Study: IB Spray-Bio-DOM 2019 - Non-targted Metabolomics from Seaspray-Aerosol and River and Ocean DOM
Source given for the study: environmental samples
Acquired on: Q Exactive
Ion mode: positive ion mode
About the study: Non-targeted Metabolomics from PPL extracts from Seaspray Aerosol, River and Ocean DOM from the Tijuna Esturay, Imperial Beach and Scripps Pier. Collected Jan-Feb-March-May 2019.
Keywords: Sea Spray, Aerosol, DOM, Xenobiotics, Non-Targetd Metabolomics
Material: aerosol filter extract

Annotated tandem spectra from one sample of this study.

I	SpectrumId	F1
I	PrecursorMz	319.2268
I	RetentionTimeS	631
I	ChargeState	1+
	81.0701 [13] (C6H9+)
	95.0856 [15] (C7H11+)
	109.1012 [28] (C8H13+)
	123.1168 [25] (C9H15+)
	133.1012 [15]
	147.1169 [19] (C11H15+)
	151.1118 [17] (C10H15O+)
	199.1481 [16] (C15H19+)
	217.1588 [18] (C15H21O+)
	255.2108 [49] (C19H27+)
	263.1643 [33] (C16H23O3+)
	273.2214 [70] (C19H29O+)
	301.2164 [39] (C20H29O2+)
	319.2261 [100] (C20H31O3+ (precursor))
$$$$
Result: The ion is C20H31O3+. Estimated probability 1.00.

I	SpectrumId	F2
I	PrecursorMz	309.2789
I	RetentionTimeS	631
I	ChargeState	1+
	81.0701 [80] (C6H9+)
	83.0857 [81] (C6H11+)
	95.0856 [100] (C7H11+)
	97.1013 [70] (C7H13+)
	107.0856 [43] (C8H11+)
	109.1013 [94] (C8H13+)
	111.1169 [45] (C8H15+)
	121.1013 [48]
	123.1169 [66] (C9H15+)
	135.1169 [35] (C10H15+)
	137.1326 [33] (C10H17+)
	147.1169 [35] (C11H15+)
	161.1326 [32] (C12H17+)
	291.2322 [51]
$$$$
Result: The ion is C20H37O2+. Estimated probability 1.00.

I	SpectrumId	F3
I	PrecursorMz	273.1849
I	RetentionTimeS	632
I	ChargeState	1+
	81.0701 [4] (C6H9+)
	95.0856 [4] (C7H11+)
	107.0856 [3]
	109.1013 [4] (C8H13+)
	121.1013 [3]
	145.1013 [3] (C11H13+)
	157.1013 [4] (C12H13+)
	171.1170 [3] (C13H15+)
	185.0965 [3] (C13H13O+)
	213.1275 [3] (C15H17O+)
	227.1796 [4] (C17H23+)
	255.1746 [67] (C18H23O+)
	255.2105 [3]
	273.1852 [100] (C18H25O2+ (precursor))
$$$$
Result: The ion is C18H25O2+. Estimated probability 1.00.

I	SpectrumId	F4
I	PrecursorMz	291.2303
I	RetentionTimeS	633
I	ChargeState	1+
	81.0701 [20] (C6H9+)
	95.0856 [24] (C7H11+)
	107.0856 [16] (C8H11+)
	109.1012 [23] (C8H13+)
	119.0856 [13] (C9H11+)
	121.1012 [17]
	123.1169 [17] (C9H15+)
	133.1013 [13]
	135.1169 [15] (C10H15+)
	147.1170 [12] (C11H15+)
	149.1327 [12] (C11H17+)
	273.1854 [15]
	273.2215 [22]
	291.2305 [100] (C17H32NaO2+ (precursor))
$$$$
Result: The ion is C17H32NaO2+. This ion alone may not settle the call. Estimated probability 0.91.

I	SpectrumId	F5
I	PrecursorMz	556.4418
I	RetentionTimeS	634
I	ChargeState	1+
	87.0443 [5] (C4H7O2+)
	89.0598 [68] (C4H9O2+)
	95.0855 [7] (C7H11+)
	97.1013 [6] (C7H13+)
	101.0962 [12] (C6H13O+)
	109.1013 [6] (C8H13+)
	115.1119 [68] (C7H15O+)
	117.0911 [44] (C6H13O2+)
	133.0860 [51]
	173.1538 [100] (C10H21O2+)
	175.1333 [8] (C9H19O3+)
	177.1124 [15] (C8H17O4+)
	231.1957 [10] (C13H27O3+)
	371.2279 [21] (C16H35O9+)
$$$$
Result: C28H62NO9+; most likely C28H58O9 as [M+NH4]+. No structure assigned. Estimated probability 1.00.

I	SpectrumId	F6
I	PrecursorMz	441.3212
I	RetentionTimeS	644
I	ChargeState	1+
	81.0701 [18] (C6H9+)
	85.1014 [27] (C6H13+)
	89.0598 [95]
	93.0700 [21] (C7H9+)
	95.0856 [19] (C7H11+)
	107.0856 [15] (C8H11+)
	109.1013 [16] (C8H13+)
	121.0649 [100] (C8H9O+)
	133.0861 [58]
	165.0912 [50] (C10H13O2+)
	209.1170 [17] (C12H17O3+)
	291.2323 [16] (C19H31O2+)
	315.1805 [27] (C16H27O6+)
	441.3225 [23] (C25H45O6+ (precursor))
$$$$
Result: The ion is C25H45O6+. Estimated probability 0.99.

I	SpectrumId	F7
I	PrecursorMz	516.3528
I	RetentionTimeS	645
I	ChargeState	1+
	87.0442 [50] (C4H7O2+)
	89.0598 [24]
	95.0856 [24] (C7H11+)
	103.0391 [100] (C4H7O3+)
	109.1012 [27] (C8H13+)
	121.0649 [38] (C8H9O+)
	131.0704 [34] (C6H11O3+)
	135.0805 [38]
	165.0912 [32] (C10H13O2+)
	179.1069 [24] (C11H15O2+)
	241.1436 [30] (C13H21O4+)
	373.1860 [22] (C18H29O8+)
	481.2928 [21]
	516.3569 [34] (C27H50NO8+ (precursor))
$$$$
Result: C27H50NO8+; most likely C27H46O8 as [M+NH4]+. No structure assigned. Estimated probability 0.93.
Possible structures for C27H46O8 [M+NH4]+ (probability): CCCCCCCCCc1ccc(OCCOCCOCCOCCOCCOCC(=O)O)cc1, p=0.12 | other, p=0.88

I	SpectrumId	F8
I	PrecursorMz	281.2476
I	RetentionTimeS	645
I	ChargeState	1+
	81.0701 [37] (C6H9+)
	83.0857 [30] (C6H11+)
	95.0856 [52] (C7H11+)
	97.1013 [61] (C7H13+)
	107.0856 [18] (C8H11+)
	109.1012 [52] (C8H13+)
	121.1012 [19]
	123.1168 [35] (C9H15+)
	135.1169 [18] (C10H15+)
	137.1325 [23] (C10H17+)
	149.1326 [24] (C11H17+)
	245.2265 [16] (C18H29+)
	263.2370 [17] (C18H31O+)
	281.2476 [100] (C18H33O2+ (precursor))
$$$$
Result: The ion is C18H33O2+. Likely class: Fatty Acyls. Estimated probability 1.00.

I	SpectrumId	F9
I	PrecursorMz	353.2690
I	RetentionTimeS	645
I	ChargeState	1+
	81.0701 [24] (C6H9+)
	85.1013 [20] (C6H13+)
	89.0598 [37]
	93.0700 [27] (C7H9+)
	95.0856 [36] (C7H11+)
	107.0856 [18] (C8H11+)
	109.1013 [29] (C8H13+)
	121.0649 [100] (C8H9O+)
	121.1012 [22]
	123.1168 [16] (C9H15+)
	133.0860 [18]
	165.0912 [52] (C10H13O2+)
	227.1278 [28] (C12H19O4+)
	353.2664 [44] (C21H37O4+ (precursor))
$$$$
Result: C21H37O4+; most likely C21H36O4 as [M+H]+. No structure assigned. Estimated probability 0.99.
Possible structures for C21H36O4 [M+H]+ (probability): 2-[2-[2-(4-nonylphenoxy)ethoxy]ethoxy]ethanol, CCCCCCCCCc1ccc(OCCOCCOCCO)cc1, p=0.20 | other, p=0.80

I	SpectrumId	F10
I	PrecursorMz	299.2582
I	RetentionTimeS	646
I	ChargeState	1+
	81.0701 [79] (C6H9+)
	83.0857 [79] (C6H11+)
	95.0856 [100] (C7H11+)
	97.1013 [79] (C7H13+)
	107.0856 [29] (C8H11+)
	109.1013 [71] (C8H13+)
	111.1169 [38] (C8H15+)
	121.1013 [39]
	123.1169 [37] (C9H15+)
	127.1118 [33] (C8H15O+)
	133.1012 [37]
	147.1169 [31] (C11H15+)
	245.2265 [41] (C18H29+)
	263.2372 [33] (C18H31O+)
$$$$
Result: The ion is C18H35O3+. Estimated probability 1.00.

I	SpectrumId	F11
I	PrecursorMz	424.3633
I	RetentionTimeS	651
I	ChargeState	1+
	83.0857 [24] (C6H11+)
	85.1014 [88] (C6H13+)
	89.0598 [100]
	97.1013 [32] (C7H13+)
	101.0962 [17] (C6H13O+)
	103.0754 [25] (C5H11O2+)
	113.1325 [39] (C8H17+)
	117.0911 [99] (C6H13O2+)
	133.0860 [71]
	151.0966 [21] (C6H15O4+)
	171.1745 [20] (C11H23O+)
	229.2164 [19] (C14H29O2+)
	239.1491 [47] (C10H23O6+)
	407.3376 [34] (C22H47O6+)
$$$$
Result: C22H50NO6+; most likely C22H46O6 as [M+NH4]+. No structure assigned. Estimated probability 0.92.
Possible structures for C22H46O6 [M+NH4]+ (probability): CCCCCCCCCCOCC(C)OCC(C)OCCOCCOCCO (in silico), p=0.17 | other, p=0.83

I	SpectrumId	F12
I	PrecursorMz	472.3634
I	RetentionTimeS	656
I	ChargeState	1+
	81.0701 [23] (C6H9+)
	85.1014 [33] (C6H13+)
	89.0598 [91]
	93.0699 [26] (C7H9+)
	95.0856 [31] (C7H11+)
	109.1013 [27] (C8H13+)
	121.0649 [100] (C8H9O+)
	121.1012 [20]
	133.0860 [70]
	165.0912 [66] (C10H13O2+)
	209.1173 [27] (C12H17O3+)
	315.1805 [92] (C16H27O6+)
	454.3436 [28]
	455.3369 [18] (C26H47O6+)
$$$$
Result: The ion is C26H50NO6+. Estimated probability 1.00.

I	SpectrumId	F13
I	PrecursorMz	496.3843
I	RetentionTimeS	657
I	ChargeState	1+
	83.0857 [18] (C6H11+)
	85.1013 [19] (C6H13+)
	89.0598 [23] (C4H9O2+)
	95.0856 [14] (C7H11+)
	97.1013 [26] (C7H13+)
	101.0962 [21] (C6H13O+)
	103.0391 [15] (C4H7O3+)
	111.1170 [15] (C8H15+)
	113.1326 [41] (C8H17+)
	117.0547 [64] (C5H9O3+)
	117.0911 [100] (C6H13O2+)
	133.0860 [15]
	171.1744 [22] (C11H23O+)
	229.2165 [25] (C14H29O2+)
$$$$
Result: C25H54NO8+; most likely C25H50O8 as [M+NH4]+. No structure assigned. Estimated probability 0.93.

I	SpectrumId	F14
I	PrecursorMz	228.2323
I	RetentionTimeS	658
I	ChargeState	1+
	81.0701 [7] (C6H9+)
	83.0857 [7] (C6H11+)
	93.0701 [2] (C7H9+)
	95.0856 [17] (C7H11+)
	97.0649 [2] (C6H9O+)
	97.1013 [5] (C7H13+)
	109.1012 [11] (C8H13+)
	119.0857 [2]
	133.1013 [4]
	147.1168 [2]
	151.1482 [2] (C11H19+)
	175.1483 [12]
	193.1587 [5]
	228.2325 [100] (C14H30NO+ (precursor))
$$$$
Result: The ion is C14H30NO+. Estimated probability 0.97.

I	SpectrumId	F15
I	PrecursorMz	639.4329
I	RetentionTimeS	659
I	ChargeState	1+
	86.0965 [21] (C5H12N+)
	100.1121 [100] (C6H14N+)
	140.1434 [3]
	146.1176 [5] (C7H16NO2+)
	154.1226 [3]
	172.1332 [5] (C9H18NO2+)
	228.1595 [16] (C12H22NO3+)
	285.2173 [13] (C15H29N2O3+)
	299.2329 [26] (C16H31N2O3+)
	327.2279 [27] (C17H31N2O4+)
	440.3117 [4] (C23H42N3O5+)
	458.3224 [8] (C23H44N3O6+)
	611.4380 [36] (C32H59N4O7+)
	639.4346 [12] (C33H59N4O8+ (precursor))
$$$$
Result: C33H59N4O8+; most likely C33H58N4O8 as [M+H]+. No structure assigned. Estimated probability 1.00.
Possible structures for C33H58N4O8 [M+H]+ (probability): Sporidesmolide-I, CC(C)CC1N=C(O)C(C(C)C)N=C(O)C(C(C)C)OC(=O)C(CC(C)C)N(C)C(=O)C(C(C)C)N=C(O)C(C(C)C)OC1=O, p=0.30 | CC(C)CC1NC(=O)C(C(C)C)NC(=O)CC(C)COC(=O)C(CC(C)C)N(C)C(=O)C(C(C)C)NC(=O)C(C(C)C)OC1=O, p=0.15 | other, p=0.55

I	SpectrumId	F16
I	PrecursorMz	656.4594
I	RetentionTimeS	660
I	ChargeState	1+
	86.0965 [19] (C5H12N+)
	95.0857 [7] (C7H11+)
	100.1121 [100] (C6H14N+)
	107.0857 [6] (C8H11+)
	109.1013 [7] (C8H13+)
	172.1333 [5] (C9H18NO2+)
	228.1597 [16] (C12H22NO3+)
	285.2173 [15] (C15H29N2O3+)
	299.2332 [31] (C16H31N2O3+)
	327.2283 [34] (C17H31N2O4+)
	440.3129 [7] (C23H42N3O5+)
	458.3230 [11] (C23H44N3O6+)
	611.4386 [52] (C32H59N4O7+)
	639.4328 [42] (C33H59N4O8+)
$$$$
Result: C33H62N5O8+; most likely C33H58N4O8 as [M+NH4]+. No structure assigned. Estimated probability 0.97.
Possible structures for C33H58N4O8 [M+NH4]+ (probability): CC(C)CC1NC(=O)C(C(C)C)NC(=O)CC(C)COC(=O)C(CC(C)C)N(C)C(=O)C(C(C)C)NC(=O)C(C(C)C)OC1=O, p=0.16 | Sporidesmolide-I, CC(C)CC1N=C(O)C(C(C)C)N=C(O)C(C(C)C)OC(=O)C(CC(C)C)N(C)C(=O)C(C(C)C)N=C(O)C(C(C)C)OC1=O, p=0.07 | other, p=0.77

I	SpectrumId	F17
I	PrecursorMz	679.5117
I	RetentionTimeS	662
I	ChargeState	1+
	86.0966 [48] (C5H12N+)
	199.1806 [54] (C11H23N2O+)
	227.1756 [100] (C12H23N2O2+)
	295.2381 [8] (C17H31N2O2+)
	340.2598 [64] (C18H34N3O3+)
	425.3485 [9] (C23H45N4O3+)
	453.3439 [48] (C24H45N4O4+)
	526.1842 [3]
	549.3137 [4]
	566.4278 [25] (C30H56N5O5+)
	582.2460 [9]
	605.3776 [4]
	638.3088 [6]
	661.4434 [4]
$$$$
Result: The ion is C36H67N6O6+. Likely class: Carboxylic acids and derivatives. Estimated probability 0.99.

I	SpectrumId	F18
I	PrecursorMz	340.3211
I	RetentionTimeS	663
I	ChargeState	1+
	81.0701 [74] (C6H9+)
	83.0857 [81] (C6H11+)
	95.0855 [73] (C7H11+)
	97.1012 [100] (C7H13+)
	109.1013 [51] (C8H13+)
	111.1169 [55] (C8H15+)
	121.1013 [26]
	123.1168 [30] (C9H15+)
	125.1326 [23] (C9H17+)
	141.1274 [33] (C9H17O+)
	155.1431 [53] (C10H19O+)
	287.2733 [20] (C21H35+)
	305.2834 [37] (C21H37O+)
	340.3226 [25] (C21H42NO2+ (precursor))
$$$$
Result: The ion is C21H42NO2+. Estimated probability 0.99.

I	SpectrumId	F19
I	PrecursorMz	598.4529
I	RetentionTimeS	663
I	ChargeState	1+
	81.0701 [44] (C6H9+)
	83.0856 [30] (C6H11+)
	89.0597 [28] (C4H9O2+)
	95.0856 [48] (C7H11+)
	97.1009 [31] (C7H13+)
	103.0390 [77] (C4H7O3+)
	107.0855 [36] (C8H11+)
	109.1015 [42] (C8H13+)
	113.1325 [42] (C8H17+)
	117.0549 [27] (C5H9O3+)
	117.0911 [100] (C6H13O2+)
	121.1012 [36]
	123.1167 [30] (C9H15+)
	255.2322 [97] (C16H31O2+)
$$$$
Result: C30H64NO10+; most likely C30H60O10 as [M+NH4]+. No structure assigned. Estimated probability 0.96.

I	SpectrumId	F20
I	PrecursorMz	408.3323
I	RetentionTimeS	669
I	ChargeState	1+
	81.0702 [12] (C6H9+)
	83.0857 [29] (C6H11+)
	85.1014 [100] (C6H13+)
	87.0443 [33] (C4H7O2+)
	89.0599 [91]
	95.0856 [17] (C7H11+)
	97.1014 [35] (C7H13+)
	103.0756 [16] (C5H11O2+)
	113.1327 [14] (C8H17+)
	117.0912 [37] (C6H13O2+)
	133.0861 [46]
	195.1231 [56] (C8H19O5+)
	363.3117 [24] (C20H43O5+)
	391.3446 [32]
$$$$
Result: C21H46NO6+; most likely C21H42O6 as [M+NH4]+. No structure assigned. Estimated probability 0.93.
Possible structures for C21H42O6 [M+NH4]+ (probability): 2-[2-[2-(2-dodecoxyethoxy)ethoxy]ethoxy]ethyl formate, CCCCCCCCCCCCOCCOCCOCCOCCOC=O, p=0.26 | methyl 2-[2-[2-(2-dodecoxyethoxy)ethoxy]ethoxy]acetate, CCCCCCCCCCCCOCCOCCOCCOCC(=O)OC, p=0.05 | other, p=0.69

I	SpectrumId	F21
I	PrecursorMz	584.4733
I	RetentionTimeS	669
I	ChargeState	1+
	81.0702 [44] (C6H9+)
	83.0858 [30] (C6H11+)
	89.0599 [62] (C4H9O2+)
	95.0857 [48] (C7H11+)
	97.1015 [30] (C7H13+)
	101.0964 [27] (C6H13O+)
	109.1013 [36] (C8H13+)
	113.1326 [42] (C8H17+)
	117.0912 [100] (C6H13O2+)
	121.1011 [29]
	123.1168 [28] (C9H15+)
	135.1171 [27] (C10H15+)
	171.1747 [28] (C11H23O+)
	229.2172 [28] (C14H29O2+)
$$$$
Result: C30H66NO9+; most likely C30H62O9 as [M+NH4]+. No structure assigned. Estimated probability 0.94.

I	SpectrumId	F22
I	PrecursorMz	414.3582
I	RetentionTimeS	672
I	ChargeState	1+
	81.0702 [3]
	83.0858 [16] (C6H11+)
	85.1014 [4]
	95.0857 [4] (C7H11+)
	97.1014 [20] (C7H13+)
	102.0551 [12] (C4H8NO2+)
	104.0708 [100] (C4H10NO2+)
	109.1012 [2]
	111.1170 [10] (C8H15+)
	121.1014 [2]
	125.1327 [3]
	275.2741 [3]
	293.2843 [8] (C20H37O+)
	396.3476 [12] (C24H46NO3+)
$$$$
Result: The ion is C24H48NO4+. Likely class: Carboxylic acids and derivatives. Estimated probability 1.00.

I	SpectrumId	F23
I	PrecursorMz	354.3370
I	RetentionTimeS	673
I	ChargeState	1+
	81.0701 [55] (C6H9+)
	83.0857 [79] (C6H11+)
	95.0856 [62] (C7H11+)
	97.1013 [100] (C7H13+)
	109.1014 [38] (C8H13+)
	111.1170 [52] (C8H15+)
	121.1014 [22]
	123.1170 [26] (C9H15+)
	125.1326 [20] (C9H17+)
	135.1169 [18] (C10H15+)
	141.1275 [20] (C9H17O+)
	301.2895 [16] (C22H37+)
	319.2999 [34] (C22H39O+)
	337.3108 [15] (C22H41O2+)
$$$$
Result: The ion is C22H44NO2+. Estimated probability 0.96.

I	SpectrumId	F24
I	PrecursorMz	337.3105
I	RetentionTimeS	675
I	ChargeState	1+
	81.0701 [12] (C6H9+)
	83.0858 [10] (C6H11+)
	95.0857 [20] (C7H11+)
	97.1014 [57] (C7H13+)
	109.1014 [22] (C8H13+)
	111.1171 [6] (C8H15+)
	123.1169 [12] (C9H15+)
	125.1327 [9] (C9H17+)
	137.1327 [100] (C10H17+)
	141.1276 [28] (C9H17O+)
	151.1484 [7] (C11H19+)
	155.1433 [10] (C10H19O+)
	165.1642 [8] (C12H21+)
	337.3110 [83] (C22H41O2+ (precursor))
$$$$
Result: The ion is C22H41O2+. Estimated probability 0.95. Co-elutes with F23, which gives this ion as a fragment: possibly formed in the source.

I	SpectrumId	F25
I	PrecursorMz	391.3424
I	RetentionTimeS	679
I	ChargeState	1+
	81.0703 [9] (C6H9+)
	83.0858 [11] (C6H11+)
	85.1014 [100] (C6H13+)
	89.0599 [27]
	95.0856 [10] (C7H11+)
	97.1013 [7] (C7H13+)
	99.1172 [10] (C7H15+)
	109.1014 [10] (C8H13+)
	117.0912 [27] (C6H13O2+)
	133.0862 [12]
	141.1640 [7] (C10H21+)
	149.0236 [64]
	167.0343 [7]
	195.1229 [12] (C8H19O5+)
$$$$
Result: C22H47O5+; most likely C22H46O5 as [M+H]+. No structure assigned. Estimated probability 0.94.
Possible structures for C22H46O5 [M+H]+ (probability): 2-[2-[2-(2-tetradecoxyethoxy)ethoxy]ethoxy]ethanol, CCCCCCCCCCCCCCOCCOCCOCCOCCO, p=0.08 | CCCCCCCCCCOCC(C)OCC(C)OCC(C)OCC(C)O, p=0.04 | other, p=0.88

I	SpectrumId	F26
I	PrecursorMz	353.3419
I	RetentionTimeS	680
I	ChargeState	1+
	83.0857 [10] (C6H11+)
	95.0857 [6] (C7H11+)
	97.1014 [100] (C7H13+)
	109.1013 [14] (C8H13+)
	111.1169 [8] (C8H15+)
	114.9614 [5]
	123.1170 [8] (C9H15+)
	125.1326 [7] (C9H17+)
	141.1275 [16] (C9H17O+)
	165.1640 [6] (C12H21+)
	183.1744 [5] (C12H23O+)
	223.2059 [6] (C15H27O+)
	335.3312 [11] (C23H43O+)
	353.3421 [42] (C23H45O2+ (precursor))
$$$$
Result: The ion is C23H45O2+. Estimated probability 0.99.

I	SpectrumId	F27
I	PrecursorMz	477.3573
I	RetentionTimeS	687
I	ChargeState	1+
	81.0701 [46] (C6H9+)
	95.0857 [53] (C7H11+)
	107.0858 [49] (C8H11+)
	109.1014 [65] (C8H13+)
	111.0805 [28] (C7H11O+)
	121.1013 [38]
	133.1017 [29]
	147.1172 [28] (C11H15+)
	167.1434 [100] (C11H19O+)
	219.1747 [43] (C15H23O+)
	283.2631 [62] (C18H35O2+)
	441.3367 [44] (C29H45O3+)
	459.3477 [63] (C29H47O4+)
	477.3579 [83] (C29H49O5+ (precursor))
$$$$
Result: The ion is C29H49O5+. Estimated probability 0.98.

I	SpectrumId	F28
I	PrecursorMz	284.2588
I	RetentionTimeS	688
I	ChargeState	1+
	83.0493 [10] (C5H7O+)
	98.0602 [4]
	99.0805 [3]
	112.1122 [5] (C7H14N+)
	116.0708 [35] (C5H10NO2+)
	140.1071 [100] (C8H14NO+)
	146.1541 [4]
	155.1306 [6]
	172.1334 [6] (C9H18NO2+)
	186.1855 [89] (C11H24NO+)
	284.2589 [40] (C17H34NO2+ (precursor))
$$$$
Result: C17H34NO2+; most likely C17H33NO2 as [M+H]+. No structure assigned. Estimated probability 0.78.
Possible structures for C17H33NO2 [M+H]+ (probability): 2,2,6,6-tetramethyl-1-octoxypiperidin-4-one, CCCCCCCCON1C(C)(C)CC(=O)CC1(C)C, p=0.45 | 2,2,6,6-tetramethyl-1-octan-2-yloxypiperidin-4-one, CCCCCCC(C)ON1C(C)(C)CC(=O)CC1(C)C, p=0.03 | other, p=0.52

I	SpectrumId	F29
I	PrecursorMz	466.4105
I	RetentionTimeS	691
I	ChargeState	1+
	83.0857 [10] (C6H11+)
	85.1014 [100] (C6H13+)
	89.0599 [29]
	99.1169 [12] (C7H15+)
	101.0961 [6] (C6H13O+)
	109.1012 [9] (C8H13+)
	117.0911 [42] (C6H13O2+)
	133.0860 [22]
	141.1638 [17] (C10H21+)
	175.1330 [8] (C9H19O3+)
	199.2057 [6] (C13H27O+)
	239.1487 [13] (C10H23O6+)
	257.2470 [9]
	449.3837 [11] (C25H53O6+)
$$$$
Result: C25H56NO6+; most likely C25H52O6 as [M+NH4]+. No structure assigned. Estimated probability 0.96.
Possible structures for C25H52O6 [M+NH4]+ (probability): CCCCCCCCCCOCC(C)OCC(C)OCC(C)OCC(C)OCC(C)O (in silico), p=0.19 | CCCCCCCCCCOC(C)COC(C)COC(C)COC(C)COC(C)CO, p=0.04 | other, p=0.77

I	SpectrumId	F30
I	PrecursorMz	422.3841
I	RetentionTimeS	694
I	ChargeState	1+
	83.0857 [7] (C6H11+)
	85.1013 [24] (C6H13+)
	89.0598 [99]
	95.0857 [9] (C7H11+)
	97.1015 [5] (C7H13+)
	107.0704 [10] (C4H11O3+)
	109.1011 [10] (C8H13+)
	133.0863 [48]
	133.1016 [7]
	151.0964 [11] (C6H15O4+)
	177.1121 [12]
	195.1229 [100] (C8H19O5+)
	404.3032 [9]
	405.3584 [12] (C23H49O5+)
$$$$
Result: C23H52NO5+; most likely C23H48O5 as [M+NH4]+. No structure assigned. Estimated probability 0.95.
Possible structures for C23H48O5 [M+NH4]+ (probability): 2-[2-[2-(2-pentadecoxyethoxy)ethoxy]ethoxy]ethanol, CCCCCCCCCCCCCCCOCCOCCOCCOCCO, p=0.52 | other, p=0.48
